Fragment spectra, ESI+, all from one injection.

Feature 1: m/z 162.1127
strong (>30%): 162.113 [C7H16NO3+ (precursor)]
medium (5-30%): 56.966 60.082 [C3H10N+] 72.045 [C3H6NO+ loss of C4H10O2] 84.045 [C4H6NO+ loss of C3H10O2] 84.082 [C5H10N+ loss of C2H6O3] 84.960 85.029 [C4H5O2+ loss of C3H11NO] 97.029 98.061 [C5H8NO+ loss of C2H8O2] 100.025 102.055 [C4H8NO2+ loss of C3H8O] 102.092 [C5H12NO+ loss of C2H4O2] 103.039 [C4H7O3+ loss of C3H9N] 116.053 116.071 [C5H10NO2+ loss of C2H6O] 118.035 144.066 156.975
weak (<5%): 70.066 [C4H8N+ loss of C3H8O3] 102.971 120.081
-> Composition C7H16NO3+; not identified further. Retention 22 s.

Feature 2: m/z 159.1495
strong (>30%): 86.097 [C5H12N+ loss of C3H7NO] 142.123 [C8H16NO+ loss of NH3] 159.149 [C8H19N2O+ (precursor)]
medium (5-30%): 86.061 [C4H8NO+ loss of C4H11N] 103.123 [C5H15N2+ loss of C3H4O]
weak (<5%): 69.071 [C5H9+ loss of C3H10N2O]
-> Neutral formula C8H18N2O ([M+H]+); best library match C3:0 Cadaverine, SMILES CCC(=O)NCCCCCN. Retention 22 s.

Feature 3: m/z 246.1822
strong (>30%): 72.082 [C4H10N+] 84.081 [C5H10N+] 229.155 [C11H21N2O3+ loss of NH3] 246.181 [C11H24N3O3+ (precursor)]
medium (5-30%): 58.066 [C3H8N+] 70.066 [C4H8N+] 84.960 86.097 [C5H12N+] 98.976 112.112 [C7H14N+] 129.103 [C6H13N2O+] 129.139 [C7H17N2+] 130.087 [C6H12NO2+] 133.061 [C4H9N2O3+] 146.165 [C7H20N3+] 147.113 [C6H15N2O2+ loss of C5H9NO] 154.086 [C8H12NO2+ loss of C3H12N2O] 172.097 [C8H14NO3+ loss of C3H10N2] 189.123 [C8H17N2O3+ loss of C3H7N] 222.970
weak (<5%): 147.077 [C5H11N2O3+ loss of C6H13N] 175.120
-> Ion C11H24N3O3+, likely [M+H]+ of C11H23N3O3; structure open. Retention 20 s.
Candidates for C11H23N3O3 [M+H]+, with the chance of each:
  N8-succinylspermidine, NCCCNCCCCNC(=O)CCC(=O)O, p=45%
  something else, p=55%

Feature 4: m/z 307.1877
strong (>30%): 84.081 [C5H10N+] 126.092 [C7H12NO+] 223.144 [C12H19N2O2+ loss of CH8O4]
medium (5-30%): 70.066 [C4H8N+] 86.097 [C5H12N+] 128.107 [C7H14NO+] 130.087 [C6H12NO2+] 145.134 [C7H17N2O+] 157.134 [C8H17N2O+] 164.107 [C10H14NO+] 253.155 [C13H21N2O3+ loss of 3 H2O] 271.166 [C13H23N2O4+ loss of 2 H2O] 289.140 289.176 [C13H25N2O5+ loss of H2O] 307.187 [C13H27N2O6+ (precursor)]
weak (<5%): 110.072 176.107 [C11H14NO+] 235.145 [C13H19N2O2+ loss of H8O4]
-> Ion C13H27N2O6+, likely [M+H]+ of C13H26N2O6; structure open. Retention 21 s.
Candidates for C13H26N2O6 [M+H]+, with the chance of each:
  CC(=O)NCCCCCNCC(=O)C(O)C(O)C(O)CO (in silico), p=18%
  CC(=O)NCCCCCNCC1(O)OC(CO)C(O)C1O (in silico), p=3%
  something else, p=79%

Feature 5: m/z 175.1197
strong (>30%): 60.056 70.066 [C4H8N+] 116.071 [C5H10NO2+ loss of CH5N3] 175.119 [C6H15N4O2+ (precursor)]
medium (5-30%): 72.081 [C4H10N+] 112.076 112.087 [C5H10N3+ loss of CH5NO2] 115.087 [C5H11N2O+ loss of CH4N2O] 130.098 [C5H12N3O+ loss of CH3NO] 158.093 [C6H12N3O2+ loss of NH3]
weak (<5%): 84.081
-> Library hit: Arginine; C6H14N4O2; [M+H]+; N=C(N)NCCCC(N)C(=O)O. Retention 20 s.

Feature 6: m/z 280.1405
strong (>30%): 84.082 [C5H10N+] 130.087 [C6H12NO2+] 262.129 [C11H20NO6+ loss of H2O]
medium (5-30%): 70.066 [C4H8N+] 72.082 [C4H10N+] 84.045 [C4H6NO+] 84.960 86.097 [C5H12N+] 98.976 100.076 [C5H10NO+] 110.072 112.076 [C6H10NO+] 118.087 [C5H12NO2+] 120.081 [C8H10N+] 129.103 147.113 196.097 [C10H14NO3+ loss of CH8O4] 216.124 [C10H18NO4+ loss of CH2O2 + H2O] 234.134 [C10H20NO5+ loss of CH2O2] 238.039 244.118 [C11H18NO5+ loss of 2 H2O] 280.138 [C11H22NO7+ (precursor)]
-> Ion C11H22NO7+, likely [M+H]+ of C11H21NO7; structure open. Retention 22 s.
Candidates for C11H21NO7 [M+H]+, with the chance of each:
  N-(1-Deoxy-1-fructosyl)valine, CC(C)C(NCC1(O)OC(CO)C(O)C1O)C(=O)O, p=11%
  CC(C)C(NCC(=O)C(O)C(O)C(O)CO)C(=O)O, p=8%
  N-(1-deoxy-fructopyranos-1-yl)-valine betaine, CC(C)C(NCC1(O)OCC(O)C(O)C1O)C(=O)O, p=7%
  something else, p=74%

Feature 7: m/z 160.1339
strong (>30%): 101.060 [C5H9O2+ loss of C3H9N] 160.133 [C8H18NO2+ (precursor)]
medium (5-30%): 55.055 [C4H7+] 60.082 [C3H10N+] 83.050 [C5H7O+ loss of C3H11NO]
weak (<5%): 59.050 [C3H7O+] 86.097 [C5H12N+ loss of C3H6O2] 87.100 143.126
-> Composition C8H18NO2+; not identified further. Retention 19 s.

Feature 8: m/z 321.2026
strong (>30%): 84.082 [C5H10N+] 140.107 [C8H14NO+] 237.160 [C13H21N2O2+ loss of CH8O4]
medium (5-30%): 70.066 [C4H8N+] 72.082 [C4H10N+] 86.097 [C5H12N+] 98.097 [C6H12N+] 110.072 129.103 [C6H13N2O+] 142.123 [C8H16NO+] 159.150 [C8H19N2O+] 164.107 [C10H14NO+] 171.150 [C9H19N2O+] 176.107 [C11H14NO+] 249.161 [C14H21N2O2+ loss of H8O4] 267.171 [C14H23N2O3+ loss of 3 H2O] 285.182 [C14H25N2O4+ loss of 2 H2O] 303.192 [C14H27N2O5+ loss of H2O] 321.203 [C14H29N2O6+ (precursor)]
weak (<5%): 116.071 [C5H10NO2+]
-> Ion C14H29N2O6+, likely [M+H]+ of C14H28N2O6; structure open. Retention 24 s.
Candidates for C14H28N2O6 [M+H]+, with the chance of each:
  CCC(=O)NCCCCCNCC(=O)C(O)C(O)C(O)CO (in silico), p=20%
  something else, p=80%

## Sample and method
Organism or sample type: Homo sapiens
MS platform: Q Exactive
This injection: treatment: anti-inflammatory diet; clinical group: rheumatoid arthritis; extract: methanol-water (1:1); time: visit T1; material: feces; method: C18 reverse phase, ESI positive, Q Exactive
Title: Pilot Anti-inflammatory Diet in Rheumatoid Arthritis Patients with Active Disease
